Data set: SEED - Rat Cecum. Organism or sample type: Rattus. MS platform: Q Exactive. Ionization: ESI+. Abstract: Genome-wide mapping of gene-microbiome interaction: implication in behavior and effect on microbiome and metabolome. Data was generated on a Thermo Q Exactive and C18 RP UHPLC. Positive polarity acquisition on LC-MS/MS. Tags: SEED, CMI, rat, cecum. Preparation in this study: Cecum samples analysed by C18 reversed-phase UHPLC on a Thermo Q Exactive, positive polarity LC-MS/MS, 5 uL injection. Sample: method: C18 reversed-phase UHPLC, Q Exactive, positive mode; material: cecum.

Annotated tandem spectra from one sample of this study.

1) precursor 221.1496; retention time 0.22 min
70.0654:5 C4H8N+
72.0811:100 C4H10N+
84.0808:13 C5H10N+
144.1013:8 C7H14NO2+
168.1018:17 C9H14NO2+
185.1284:7 C9H17N2O2+
186.1125:22 C9H16NO3+
192.9870:4
204.1231:7 C9H18NO4+
221.1494:7 C9H21N2O4+ (precursor)
Ion formula C9H21N2O4+; adduct and structure open. Confidence 0.99.

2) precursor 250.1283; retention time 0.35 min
72.0811:19 C4H10N+
84.0808:19 C5H10N+
100.0761:13 C5H10NO+
101.0596:18 C5H9O2+
134.0257:23
186.1123:24 C9H16NO3+
196.0962:26 C10H14NO3+
214.1073:27 C10H16NO4+
232.1181:100 C10H18NO5+
250.1300:22 C10H20NO6+ (precursor)
Likely formula C10H19NO6 ([M+H]+, ion C10H20NO6+). Confidence 0.91.
Ranked candidates for C10H19NO6 [M+H]+: CC(C)C(NCC1(O)OCC(O)C1O)C(=O)O (in silico), p=12%; CC(C)C(NCC(=O)C(O)C(O)CO)C(=O)O, p=8%; none of these, p=80%

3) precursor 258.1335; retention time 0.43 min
84.0446:21 C4H6NO+
84.0808:41 C5H10N+
97.0287:47 C5H5O2+
104.1072:87 C5H14NO+
112.0392:36 C5H6NO2+
143.0577:45
164.1073:30 C10H14NO+
210.1118:64 C11H16NO3+
212.1288:51 C11H18NO3+
258.1328:100 C12H20NO5+ (precursor)
Ion formula probably C12H20NO5+. Possibly formed in the source. Confidence 0.69.

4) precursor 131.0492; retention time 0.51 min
71.9296:7
72.9374:36
84.0445:10
86.0965:9
90.9477:15
103.0542:100 C8H7+
104.0576:7
107.9504:9
113.9637:19
125.9610:9
Ion formula C9H7O+; adduct and structure open. Confidence 1.00.
Ranked candidates for C9H8O2 [M+H-H2O]+: Cinnamic acid, O=C(O)C=Cc1ccccc1, p=14%; none of these, p=86%

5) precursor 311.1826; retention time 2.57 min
184.8446:1
187.0082:2
263.1619:8 C14H24NaO3+
293.1724:18 C15H26NaO4+
293.8592:2
311.1821:100 C15H28NaO5+ (precursor)
Ion formula C15H28NaO5+; adduct and structure open. Confidence 0.97.

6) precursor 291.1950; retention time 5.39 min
68.0041:5
123.0440:100 C7H7O2+
223.1469:5
226.0745:5
270.0050:7
291.1941:30 C18H27O3+ (precursor)
Ion formula C18H27O3+; adduct and structure open. Confidence 0.96.

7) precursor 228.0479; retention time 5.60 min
51.9103:5
60.0626:6
159.0264:27 C10H7S+
160.0735:8
181.9540:6
183.0671:9 C12H9NO+•
194.0602:33 C13H8NO+
195.0680:34 C13H9NO+•
200.0534:27 C12H10NS+
228.0482:100 C13H10NOS+ (precursor)
Ion formula C13H10NOS+; adduct and structure open. Confidence 1.00.

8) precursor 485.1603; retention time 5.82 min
107.0492:49 C7H7O+
165.0180:27 C8H5O4+
177.0186:35 C9H5O4+
183.0285:24 C8H7O5+
195.0287:100 C9H7O5+
271.0599:49 C15H11O5+
285.0757:66 C16H13O5+
297.0755:99 C17H13O5+
379.1165:43 C22H19O6+
391.1178:68 C23H19O6+
Likely formula C29H24O7 ([M+H]+, ion C29H25O7+). Confidence 1.00.
